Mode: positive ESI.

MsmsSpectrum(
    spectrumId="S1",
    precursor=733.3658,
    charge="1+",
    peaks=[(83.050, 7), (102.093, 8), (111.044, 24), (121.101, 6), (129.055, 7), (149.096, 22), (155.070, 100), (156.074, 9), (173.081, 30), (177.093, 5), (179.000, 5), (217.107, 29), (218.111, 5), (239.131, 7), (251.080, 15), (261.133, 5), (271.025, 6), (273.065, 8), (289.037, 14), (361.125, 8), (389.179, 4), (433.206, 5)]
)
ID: Ion C42H49N6O6+; neutral C42H48N6O6, RDBE 22; structure open. It comes off at 5.3 min.
Peak formulas, by exact mass: m/z 83.050 C5H7O+; m/z 102.093 C5H12NO+; m/z 111.044 C6H7O2+; m/z 121.101 C9H13+; m/z 129.055 C6H9O3+; m/z 149.096 C10H13O+; m/z 177.093 C11H13O2+

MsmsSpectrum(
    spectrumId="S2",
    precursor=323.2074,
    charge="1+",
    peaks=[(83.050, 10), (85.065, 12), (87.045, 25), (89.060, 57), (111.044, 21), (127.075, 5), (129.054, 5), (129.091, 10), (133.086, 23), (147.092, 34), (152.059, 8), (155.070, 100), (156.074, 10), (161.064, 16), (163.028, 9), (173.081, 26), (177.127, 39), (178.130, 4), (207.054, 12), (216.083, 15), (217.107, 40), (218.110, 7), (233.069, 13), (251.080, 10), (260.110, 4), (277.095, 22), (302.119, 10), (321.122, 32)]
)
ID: Composition C15H31O7+; not identified further. This ion alone may not settle the call. (p = 0.95). It comes off at 4.2 min.
Peak formulas, by exact mass: m/z 83.050 C5H7O+; m/z 85.065 C5H9O+; m/z 87.045 C4H7O2+; m/z 89.060 C4H9O2+; m/z 111.044 C6H7O2+; m/z 127.075 C7H11O2+; m/z 129.054 C6H9O3+; m/z 129.091 C7H13O2+; m/z 177.127 C12H17O+

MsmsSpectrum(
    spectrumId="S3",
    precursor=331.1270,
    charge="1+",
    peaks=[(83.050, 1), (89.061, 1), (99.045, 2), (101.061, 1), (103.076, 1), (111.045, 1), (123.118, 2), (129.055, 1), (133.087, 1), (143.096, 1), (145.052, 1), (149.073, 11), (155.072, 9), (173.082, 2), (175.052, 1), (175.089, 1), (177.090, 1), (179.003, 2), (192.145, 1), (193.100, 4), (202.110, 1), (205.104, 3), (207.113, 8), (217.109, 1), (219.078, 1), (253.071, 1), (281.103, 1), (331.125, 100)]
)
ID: Composition C15H20N2NaO5+; not identified further. This ion alone may not settle the call. (p = 0.91). It comes off at 3.5 min.
Peak formulas, by exact mass: m/z 83.050 C5H7O+; m/z 89.061 C4H9O2+; m/z 99.045 C5H7O2+; m/z 101.061 C5H9O2+; m/z 103.076 C5H11O2+; m/z 111.045 C6H7O2+; m/z 123.118 C9H15+; m/z 129.055 C6H9O3+; m/z 145.052 C6H9O4+; m/z 149.073 C8H9N2O+; m/z 175.089 C10H11N2O+; m/z 202.110 C9H16NO4+; m/z 217.109 C10H17O5+; m/z 331.125 C15H20N2NaO5+ (precursor)

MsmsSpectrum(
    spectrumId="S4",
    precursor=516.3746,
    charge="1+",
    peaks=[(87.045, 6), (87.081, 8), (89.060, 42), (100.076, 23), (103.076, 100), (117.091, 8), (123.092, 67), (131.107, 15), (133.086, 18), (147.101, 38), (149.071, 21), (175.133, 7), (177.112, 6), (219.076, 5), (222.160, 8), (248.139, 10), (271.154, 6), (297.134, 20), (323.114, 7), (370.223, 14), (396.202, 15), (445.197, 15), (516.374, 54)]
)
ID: Composition C24H54NO10+; not identified further. (p = 0.91). It comes off at 3.6 min.
Peak formulas, by exact mass: m/z 87.045 C4H7O2+; m/z 87.081 C5H11O+; m/z 89.060 C4H9O2+; m/z 103.076 C5H11O2+; m/z 117.091 C6H13O2+; m/z 131.107 C7H15O2+; m/z 147.101 C7H15O3+; m/z 175.133 C9H19O3+; m/z 177.112 C8H17O4+; m/z 271.154 C14H23O5+; m/z 516.374 C24H54NO10+ (precursor)

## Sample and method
Organism: Homo sapiens
Acquired on: Q Exactive
Preparation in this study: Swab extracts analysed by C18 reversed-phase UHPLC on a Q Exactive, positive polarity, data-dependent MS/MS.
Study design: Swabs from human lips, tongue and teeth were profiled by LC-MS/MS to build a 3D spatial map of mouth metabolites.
Material: mouth swab
Method: C18 RP-UHPLC, Q Exactive, positive mode
Project: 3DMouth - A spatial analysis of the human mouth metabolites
